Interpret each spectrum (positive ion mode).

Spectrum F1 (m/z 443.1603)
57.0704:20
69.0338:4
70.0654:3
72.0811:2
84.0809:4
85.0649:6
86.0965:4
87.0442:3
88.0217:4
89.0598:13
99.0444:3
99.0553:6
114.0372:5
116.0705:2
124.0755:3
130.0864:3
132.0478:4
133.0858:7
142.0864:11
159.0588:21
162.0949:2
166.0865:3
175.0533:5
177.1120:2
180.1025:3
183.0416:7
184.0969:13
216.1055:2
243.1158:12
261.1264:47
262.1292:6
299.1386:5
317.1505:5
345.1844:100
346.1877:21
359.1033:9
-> Likely formula C16H31N2O8PS ([M+H]+, ion C16H32N2O8PS+). Class: Carboxylic acids and derivatives. (p = 0.91). RT = 2.7 min.
Peak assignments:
57.0704 C4H9+
85.0649 C5H9O+
88.0217 C3H6NS+
89.0598 C4H9O2+
99.0553 C4H7N2O+
114.0372 C5H8NS+
132.0478 C5H10NOS+
133.0858 C6H13O3+
142.0864 C7H12NO2+
159.0588 C6H11N2OS+
183.0416 C5H12O5P+
184.0969 C9H14NO3+
317.1505 C15H26O5P+
345.1844 C16H29N2O4S+ loss of H3PO4
359.1033 C11H24N2O7PS+ loss of C5H8O

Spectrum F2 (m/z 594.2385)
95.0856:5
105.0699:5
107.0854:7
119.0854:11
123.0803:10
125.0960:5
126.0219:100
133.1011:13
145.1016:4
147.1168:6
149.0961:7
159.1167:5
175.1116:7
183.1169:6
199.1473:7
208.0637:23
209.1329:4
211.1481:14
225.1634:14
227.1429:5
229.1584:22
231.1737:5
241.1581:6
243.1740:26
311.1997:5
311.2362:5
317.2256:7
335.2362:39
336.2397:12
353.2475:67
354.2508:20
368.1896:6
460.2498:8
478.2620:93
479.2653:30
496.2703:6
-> Level 3: related to the [M+H]+ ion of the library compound, CC(CCC(=O)NCCS(=O)(=O)O)C1CCC2C3CCC4CC(OS(=O)(=O)O)CCC4(C)C3CC(O)C12C, with +O -H2 (+13.9793 Da). Formula C26H43NO10S2, [M+H]+. The formula is firmer than the structure. RT = 2.9 min.
Peak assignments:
107.0854 C8H11+
126.0219 C2H8NO3S+
133.1011 C10H13+
147.1168 C11H15+
149.0961 C10H13O+
159.1167 C12H15+
175.1116 C12H15O+
208.0637 C7H14NO4S+
211.1481 C16H19+
225.1634 C17H21+
227.1429 C16H19O+
229.1584 C16H21O+
231.1737 C16H23O+
241.1581 C17H21O+
243.1740 C17H23O+
335.2362 C24H31O+
353.2475 C24H33O2+
478.2620 C22H40NO10+

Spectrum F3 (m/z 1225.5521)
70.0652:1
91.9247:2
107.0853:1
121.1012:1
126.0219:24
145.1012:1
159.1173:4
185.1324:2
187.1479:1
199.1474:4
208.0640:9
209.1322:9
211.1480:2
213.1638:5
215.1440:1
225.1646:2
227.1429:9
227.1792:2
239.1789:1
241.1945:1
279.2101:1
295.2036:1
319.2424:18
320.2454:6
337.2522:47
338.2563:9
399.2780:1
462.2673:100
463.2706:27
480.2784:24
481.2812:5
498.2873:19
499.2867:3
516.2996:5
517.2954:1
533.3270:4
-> Unassigned. RT = 3.1 min

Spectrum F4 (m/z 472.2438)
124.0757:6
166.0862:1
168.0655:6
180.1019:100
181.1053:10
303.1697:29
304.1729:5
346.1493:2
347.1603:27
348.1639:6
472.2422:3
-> Unassigned. RT = 3.2 min

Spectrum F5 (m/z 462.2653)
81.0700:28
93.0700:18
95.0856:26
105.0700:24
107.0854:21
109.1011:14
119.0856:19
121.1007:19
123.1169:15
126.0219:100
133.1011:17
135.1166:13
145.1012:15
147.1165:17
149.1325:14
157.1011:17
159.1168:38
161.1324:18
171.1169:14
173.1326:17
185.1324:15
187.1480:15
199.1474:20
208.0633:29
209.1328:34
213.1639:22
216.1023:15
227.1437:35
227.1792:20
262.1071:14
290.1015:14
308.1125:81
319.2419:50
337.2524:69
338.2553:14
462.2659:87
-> Ion formula probably C26H40NO4S+. (p = 0.64). RT = 3.3 min.
Peak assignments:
81.0700 C6H9+
93.0700 C7H9+
95.0856 C7H11+
105.0700 C8H9+
107.0854 C8H11+
109.1011 C8H13+
119.0856 C9H11+
123.1169 C9H15+
126.0219 C2H8NO3S+
133.1011 C10H13+
135.1166 C10H15+
145.1012 C11H13+
147.1165 C11H15+
149.1325 C11H17+
157.1011 C12H13+
159.1168 C12H15+
161.1324 C12H17+
171.1169 C13H15+
173.1326 C13H17+
185.1324 C14H17+
187.1480 C14H19+
199.1474 C15H19+
208.0633 C7H14NO4S+
209.1328 C16H17+
213.1639 C16H21+
216.1023 C13H14NO2+
227.1437 C16H19O+
227.1792 C17H23+
262.1071 C14H16NO4+
319.2419 C24H31+
337.2524 C24H33O+
462.2659 precursor

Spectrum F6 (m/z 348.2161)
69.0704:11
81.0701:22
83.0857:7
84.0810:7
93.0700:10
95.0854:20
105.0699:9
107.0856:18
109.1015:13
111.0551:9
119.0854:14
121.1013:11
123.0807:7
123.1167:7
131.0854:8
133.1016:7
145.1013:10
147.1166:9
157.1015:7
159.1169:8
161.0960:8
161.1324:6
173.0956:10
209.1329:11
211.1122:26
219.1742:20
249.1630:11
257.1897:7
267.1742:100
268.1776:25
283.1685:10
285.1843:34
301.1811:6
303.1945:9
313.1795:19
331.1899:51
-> Likely formula C20H26O4 ([M+NH4]+, ion C20H30NO4+). (p = 0.92). RT = 3.4 min.
Ranked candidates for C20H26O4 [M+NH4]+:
15-Hydroxy-7-oxodehydroabietic acid, CC(C)(O)c1ccc2c(c1)C(=O)CC1C(C)(C(=O)O)CCCC21C 12%
C=C1C(=O)C23CCC4C(C)(C(=O)O)CCCC4(C)C2=CCC1(O)C3 5%
C=C1C(=O)C23CCC4C5(C)CCCC4(OC5=O)C2(C)CCC1(O)C3 4%
other 79%
Peak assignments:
69.0704 C5H9+
81.0701 C6H9+
83.0857 C6H11+
93.0700 C7H9+
95.0854 C7H11+
105.0699 C8H9+
107.0856 C8H11+
109.1015 C8H13+
119.0854 C9H11+
123.0807 C8H11O+
123.1167 C9H15+
131.0854 C10H11+
133.1016 C10H13+
145.1013 C11H13+
147.1166 C11H15+
157.1015 C12H13+
159.1169 C12H15+
161.0960 C11H13O+
161.1324 C12H17+
173.0956 C12H13O+
219.1742 C15H23O+
249.1630 C19H21+ loss of CH9NO4
257.1897 C18H25O+ loss of C2H5NO3
267.1742 C19H23O+ loss of CH7NO3
283.1685 C19H23O2+ loss of CH7NO2
285.1843 C19H25O2+ loss of CH5NO2
301.1811 C19H25O3+ loss of CH5NO
303.1945 C19H27O3+ loss of CH3NO
313.1795 C20H25O3+ loss of H2O + NH3
331.1899 C20H27O4+ loss of NH3

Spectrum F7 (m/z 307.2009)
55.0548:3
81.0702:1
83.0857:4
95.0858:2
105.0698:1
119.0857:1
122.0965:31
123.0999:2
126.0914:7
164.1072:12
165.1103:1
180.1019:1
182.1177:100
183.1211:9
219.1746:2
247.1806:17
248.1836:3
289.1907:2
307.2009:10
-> Ion formula probably C17H27N2O3+. (p = 0.51). RT = 3.5 min.
Peak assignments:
83.0857 C6H11+
122.0965 C8H12N+
126.0914 C7H12NO+
164.1072 C10H14NO+
182.1177 C10H16NO2+
247.1806 C15H23N2O+ loss of C2H4O2
307.2009 precursor

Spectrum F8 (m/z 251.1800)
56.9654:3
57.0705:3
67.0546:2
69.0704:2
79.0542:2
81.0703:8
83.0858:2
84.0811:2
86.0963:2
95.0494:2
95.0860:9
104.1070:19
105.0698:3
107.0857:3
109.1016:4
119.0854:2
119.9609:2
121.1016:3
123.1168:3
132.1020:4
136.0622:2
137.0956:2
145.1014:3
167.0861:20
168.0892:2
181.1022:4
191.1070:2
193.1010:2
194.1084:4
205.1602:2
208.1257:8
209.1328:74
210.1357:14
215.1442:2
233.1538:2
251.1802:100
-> Ion formula C19H23+; adduct and structure open. (p = 0.99). RT = 3.5 min.
Peak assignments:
81.0703 C6H9+
95.0860 C7H11+
105.0698 C8H9+
107.0857 C8H11+
109.1016 C8H13+
167.0861 C13H11+ loss of C6H12
181.1022 C14H13+ loss of C5H10
208.1257 C16H16+•
209.1328 C16H17+ loss of C3H6
251.1802 precursor

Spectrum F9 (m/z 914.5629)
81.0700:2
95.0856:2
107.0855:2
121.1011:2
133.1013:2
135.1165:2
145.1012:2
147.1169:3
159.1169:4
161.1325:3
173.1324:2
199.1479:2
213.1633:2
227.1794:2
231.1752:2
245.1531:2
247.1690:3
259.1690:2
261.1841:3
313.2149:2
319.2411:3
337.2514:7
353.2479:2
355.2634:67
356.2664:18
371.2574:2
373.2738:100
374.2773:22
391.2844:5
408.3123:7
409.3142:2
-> Not annotated. RT = 3.8 min

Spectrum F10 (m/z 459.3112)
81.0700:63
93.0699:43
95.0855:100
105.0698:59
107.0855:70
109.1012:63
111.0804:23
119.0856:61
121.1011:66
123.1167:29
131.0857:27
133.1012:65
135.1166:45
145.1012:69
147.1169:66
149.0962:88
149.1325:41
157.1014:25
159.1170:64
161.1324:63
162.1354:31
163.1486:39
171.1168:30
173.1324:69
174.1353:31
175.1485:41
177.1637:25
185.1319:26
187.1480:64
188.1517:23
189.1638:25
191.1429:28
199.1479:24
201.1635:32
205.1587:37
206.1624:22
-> Ion formula C28H43O5+; adduct and structure open. (p = 1.00). RT = 4.0 min.
Peak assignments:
81.0700 C6H9+
93.0699 C7H9+
95.0855 C7H11+
105.0698 C8H9+
107.0855 C8H11+
109.1012 C8H13+
111.0804 C7H11O+
119.0856 C9H11+
123.1167 C9H15+
131.0857 C10H11+
133.1012 C10H13+
135.1166 C10H15+
145.1012 C11H13+
147.1169 C11H15+
149.0962 C10H13O+
149.1325 C11H17+
157.1014 C12H13+
159.1170 C12H15+
161.1324 C12H17+
163.1486 C12H19+
171.1168 C13H15+
173.1324 C13H17+
175.1485 C13H19+
177.1637 C13H21+
185.1319 C14H17+
187.1480 C14H19+
189.1638 C14H21+
191.1429 C13H19O+
199.1479 C15H19+
201.1635 C15H21+
205.1587 C14H21O+

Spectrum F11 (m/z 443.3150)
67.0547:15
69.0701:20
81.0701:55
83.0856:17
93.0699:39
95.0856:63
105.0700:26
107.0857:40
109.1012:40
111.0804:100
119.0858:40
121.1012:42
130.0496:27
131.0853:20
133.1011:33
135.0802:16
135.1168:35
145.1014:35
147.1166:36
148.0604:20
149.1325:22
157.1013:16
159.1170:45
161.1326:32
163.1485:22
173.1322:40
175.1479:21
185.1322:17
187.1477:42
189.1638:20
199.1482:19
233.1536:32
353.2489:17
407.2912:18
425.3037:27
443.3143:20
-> Level 3: related to the [M+H-H2O]+ ion of 3-O-acetyl-11-hydroxy-beta-boswellic acid, CC(=O)OC1CCC2(C)C(CCC3(C)C2C(O)C=C2C4C(C)C(C)CCC4(C)CCC23C)C1(C)C(=O)O, with -C4H6 (-54.0470 Da). That gives C28H43O4+. The formula is firmer than the structure. RT = 4.1 min.
Peak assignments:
67.0547 C5H7+
69.0701 C5H9+
81.0701 C6H9+
83.0856 C6H11+
93.0699 C7H9+
95.0856 C7H11+
105.0700 C8H9+
107.0857 C8H11+
109.1012 C8H13+
119.0858 C9H11+
131.0853 C10H11+
133.1011 C10H13+
135.1168 C10H15+
145.1014 C11H13+
147.1166 C11H15+
149.1325 C11H17+
157.1013 C12H13+
159.1170 C12H15+
161.1326 C12H17+
163.1485 C12H19+
173.1322 C13H17+
175.1479 C13H19+
185.1322 C14H17+
187.1477 C14H19+
189.1638 C14H21+
233.1536 C15H21O2+
443.3143 precursor

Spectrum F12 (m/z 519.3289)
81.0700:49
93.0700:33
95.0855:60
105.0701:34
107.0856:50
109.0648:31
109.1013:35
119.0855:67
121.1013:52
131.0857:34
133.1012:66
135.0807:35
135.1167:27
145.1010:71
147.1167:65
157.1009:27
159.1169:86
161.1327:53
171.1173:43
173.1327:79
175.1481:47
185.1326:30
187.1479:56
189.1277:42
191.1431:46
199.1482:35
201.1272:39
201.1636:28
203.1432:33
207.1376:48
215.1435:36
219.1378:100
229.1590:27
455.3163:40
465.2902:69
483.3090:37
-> Level 3: related to the [M+H]+ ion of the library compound, CC1CCC2(C(=O)O)CCC3(C)C(=CCC4C5(C)C(O)C(O)C(O)C(C)(C)C5CCC43C)C2C1(C)O, with +O -H2 (+13.9793 Da). Formula C30H46O7, [M+H]+. The scaffold is a hypothesis. RT = 4.1 min.
Peak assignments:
93.0700 C7H9+
95.0855 C7H11+
105.0701 C8H9+
107.0856 C8H11+
109.0648 C7H9O+
119.0855 C9H11+
131.0857 C10H11+
133.1012 C10H13+
135.0807 C9H11O+
135.1167 C10H15+
145.1010 C11H13+
147.1167 C11H15+
157.1009 C12H13+
159.1169 C12H15+
161.1327 C12H17+
171.1173 C13H15+
173.1327 C13H17+
175.1481 C13H19+
185.1326 C14H17+
187.1479 C14H19+
189.1277 C13H17O+
191.1431 C13H19O+
199.1482 C15H19+
201.1272 C14H17O+
201.1636 C15H21+
203.1432 C14H19O+
215.1435 C15H19O+
219.1378 C14H19O2+
229.1590 C16H21O+
455.3163 C29H43O4+ loss of CH2O2 + H2O
483.3090 C30H43O5+ loss of 2 H2O

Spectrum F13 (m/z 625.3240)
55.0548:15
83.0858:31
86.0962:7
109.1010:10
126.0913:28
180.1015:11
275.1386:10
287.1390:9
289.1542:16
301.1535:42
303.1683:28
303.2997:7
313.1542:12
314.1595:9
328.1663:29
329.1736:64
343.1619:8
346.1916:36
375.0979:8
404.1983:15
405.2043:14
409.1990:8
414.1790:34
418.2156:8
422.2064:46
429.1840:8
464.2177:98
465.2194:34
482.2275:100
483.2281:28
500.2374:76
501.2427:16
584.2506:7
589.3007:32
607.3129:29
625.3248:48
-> Likely formula C33H44N4O8 ([M+H]+, ion C33H45N4O8+). Class: Tetrapyrroles and derivatives. (p = 0.97). RT = 4.1 min.
Peak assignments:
55.0548 C4H7+
83.0858 C6H11+
86.0962 C5H12N+
109.1010 C8H13+
126.0913 C7H12NO+
180.1015 C10H14NO2+
275.1386 C15H19N2O3+
287.1390 C16H19N2O3+
289.1542 C16H21N2O3+
301.1535 C17H21N2O3+
313.1542 C18H21N2O3+
314.1595 C15H24NO6+
328.1663 C18H22N3O3+
329.1736 C20H25O4+
343.1619 C14H23N4O6+
346.1916 C22H24N3O+
404.1983 C24H26N3O3+
414.1790 C22H26N2O6+•
422.2064 C24H28N3O4+
464.2177 C26H30N3O5+
482.2275 C26H32N3O6+
500.2374 C26H34N3O7+
589.3007 C33H41N4O6+ loss of 2 H2O
607.3129 C33H43N4O7+ loss of H2O
625.3248 precursor

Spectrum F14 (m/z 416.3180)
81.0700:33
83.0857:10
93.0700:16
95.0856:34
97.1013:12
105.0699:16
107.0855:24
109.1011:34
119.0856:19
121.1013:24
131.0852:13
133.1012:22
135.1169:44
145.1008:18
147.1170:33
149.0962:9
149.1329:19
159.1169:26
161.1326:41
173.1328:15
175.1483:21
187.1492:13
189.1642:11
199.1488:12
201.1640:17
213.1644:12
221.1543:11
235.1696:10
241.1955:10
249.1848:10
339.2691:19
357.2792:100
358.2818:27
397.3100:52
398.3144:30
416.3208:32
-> Ion formula C26H42NO3+; adduct and structure open. Class: Steroids and steroid derivatives. (p = 0.96). RT = 4.7 min.
Peak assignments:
81.0700 C6H9+
83.0857 C6H11+
93.0700 C7H9+
95.0856 C7H11+
97.1013 C7H13+
105.0699 C8H9+
107.0855 C8H11+
109.1011 C8H13+
119.0856 C9H11+
131.0852 C10H11+
133.1012 C10H13+
135.1169 C10H15+
145.1008 C11H13+
147.1170 C11H15+
149.0962 C10H13O+
149.1329 C11H17+
159.1169 C12H15+
161.1326 C12H17+
173.1328 C13H17+
175.1483 C13H19+
187.1492 C14H19+
189.1642 C14H21+
199.1488 C15H19+
201.1640 C15H21+
213.1644 C16H21+
221.1543 C14H21O2+
235.1696 C15H23O2+
241.1955 C18H25+
249.1848 C16H25O2+
339.2691 C24H35O+ loss of C2H7NO2
357.2792 C24H37O2+ loss of C2H5NO
416.3208 precursor

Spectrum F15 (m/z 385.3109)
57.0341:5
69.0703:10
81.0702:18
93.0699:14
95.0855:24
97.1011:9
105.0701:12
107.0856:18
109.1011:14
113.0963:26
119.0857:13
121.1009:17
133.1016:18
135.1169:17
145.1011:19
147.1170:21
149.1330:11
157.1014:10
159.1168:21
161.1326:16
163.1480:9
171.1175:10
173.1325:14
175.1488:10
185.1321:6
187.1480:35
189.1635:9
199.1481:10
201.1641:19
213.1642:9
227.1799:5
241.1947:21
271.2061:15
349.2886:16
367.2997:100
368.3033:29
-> Ion formula C26H41O2+; adduct and structure open. Class: Steroids and steroid derivatives. (p = 0.99). RT = 4.8 min.
Ranked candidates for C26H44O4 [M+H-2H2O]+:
CCC(=O)CCC(C)C1CCC2C3C(O)CC4CC(O)CCC4(C)C3CC(O)C12C 42%
CCC(=O)CCC(C)C1CCC2C3CC(O)C4CC(O)CCC4(C)C3CC(O)C12C 5%
CC(=O)CCC(C)C1CCC2C3C(O)CC4(C)CC(O)CCC4(C)C3CC(O)C12C 4%
CCC(=O)CCC(C)C1CCC2C3CC(O)C4(O)CC(O)CCC4(C)C3CCC12C (in silico) 3%
other 46%
Peak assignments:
57.0341 C3H5O+
69.0703 C5H9+
81.0702 C6H9+
93.0699 C7H9+
95.0855 C7H11+
97.1011 C7H13+
105.0701 C8H9+
107.0856 C8H11+
109.1011 C8H13+
113.0963 C7H13O+
119.0857 C9H11+
133.1016 C10H13+
135.1169 C10H15+
145.1011 C11H13+
147.1170 C11H15+
149.1330 C11H17+
157.1014 C12H13+
159.1168 C12H15+
161.1326 C12H17+
163.1480 C12H19+
171.1175 C13H15+
173.1325 C13H17+
175.1488 C13H19+
185.1321 C14H17+
187.1480 C14H19+
189.1635 C14H21+
199.1481 C15H19+
201.1641 C15H21+
213.1642 C16H21+
227.1799 C17H23+
241.1947 C18H25+
271.2061 C19H27O+
349.2886 C26H37+ loss of 2 H2O
367.2997 C26H39O+ loss of H2O

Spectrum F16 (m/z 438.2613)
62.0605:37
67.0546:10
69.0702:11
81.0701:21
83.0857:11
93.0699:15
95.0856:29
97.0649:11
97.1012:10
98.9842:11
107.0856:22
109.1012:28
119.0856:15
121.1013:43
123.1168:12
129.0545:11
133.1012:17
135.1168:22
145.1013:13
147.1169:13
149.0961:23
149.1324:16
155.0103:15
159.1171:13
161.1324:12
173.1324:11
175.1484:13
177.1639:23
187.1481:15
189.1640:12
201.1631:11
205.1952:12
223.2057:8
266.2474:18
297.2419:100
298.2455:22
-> Fragments are those of a lysophosphatidylethanolamine. Mass fits LPE 15:1, C20H40NO7P, as [M+H]+. RT = 4.9 min.
Peak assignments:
62.0605 C2H8NO+
67.0546 C5H7+
69.0702 C5H9+
81.0701 C6H9+
83.0857 C6H11+
93.0699 C7H9+
95.0856 C7H11+
97.0649 C6H9O+
97.1012 C7H13+
98.9842 H4O4P+
107.0856 C8H11+
109.1012 C8H13+
119.0856 C9H11+
123.1168 C9H15+
129.0545 C6H9O3+
133.1012 C10H13+
135.1168 C10H15+
145.1013 C11H13+
147.1169 C11H15+
149.0961 C10H13O+
149.1324 C11H17+
155.0103 C3H8O5P+
159.1171 C12H15+
161.1324 C12H17+
173.1324 C13H17+
175.1484 C13H19+
177.1639 C13H21+
187.1481 C14H19+
189.1640 C14H21+
201.1631 C15H21+
205.1952 C15H25+
223.2057 C15H27O+
266.2474 C17H32NO+
297.2419 C18H33O3+

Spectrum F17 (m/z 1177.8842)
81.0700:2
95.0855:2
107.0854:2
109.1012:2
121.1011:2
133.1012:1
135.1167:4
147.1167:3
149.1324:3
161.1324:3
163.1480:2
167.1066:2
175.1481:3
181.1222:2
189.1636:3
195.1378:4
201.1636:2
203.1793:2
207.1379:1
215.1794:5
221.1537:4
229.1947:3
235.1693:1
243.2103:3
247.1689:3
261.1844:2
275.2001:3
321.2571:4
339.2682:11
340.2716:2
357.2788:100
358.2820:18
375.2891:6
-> No annotation. RT = 5.0 min

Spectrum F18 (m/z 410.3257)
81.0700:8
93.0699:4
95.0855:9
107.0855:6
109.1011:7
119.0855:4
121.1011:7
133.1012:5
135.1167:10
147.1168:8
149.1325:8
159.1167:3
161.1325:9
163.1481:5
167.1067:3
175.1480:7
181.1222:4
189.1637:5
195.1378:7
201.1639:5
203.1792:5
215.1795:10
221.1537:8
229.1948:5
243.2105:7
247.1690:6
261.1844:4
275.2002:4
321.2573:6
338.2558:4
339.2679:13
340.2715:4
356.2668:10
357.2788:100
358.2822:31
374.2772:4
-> Likely formula C24H40O4 ([M+NH4]+, ion C24H44NO4+). Class: Steroids and steroid derivatives. (p = 0.99). RT = 5.0 min.
Peak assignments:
81.0700 C6H9+
95.0855 C7H11+
107.0855 C8H11+
109.1011 C8H13+
119.0855 C9H11+
133.1012 C10H13+
135.1167 C10H15+
147.1168 C11H15+
149.1325 C11H17+
161.1325 C12H17+
163.1481 C12H19+
175.1480 C13H19+
189.1637 C14H21+
195.1378 C12H19O2+
201.1639 C15H21+
203.1792 C15H23+
215.1795 C16H23+
221.1537 C14H21O2+
321.2573 C24H33+ loss of H11NO4
339.2679 C24H35O+ loss of H9NO3
357.2788 C24H37O2+ loss of 2 H2O + NH3

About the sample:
Organism or sample type: Mus musculus
Instrument: Q Exactive
Study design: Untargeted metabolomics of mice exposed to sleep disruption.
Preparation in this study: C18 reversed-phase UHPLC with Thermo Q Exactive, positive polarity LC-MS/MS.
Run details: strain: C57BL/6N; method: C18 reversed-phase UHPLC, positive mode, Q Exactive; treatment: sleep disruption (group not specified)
Dataset: ONR MouseStudy
Accession: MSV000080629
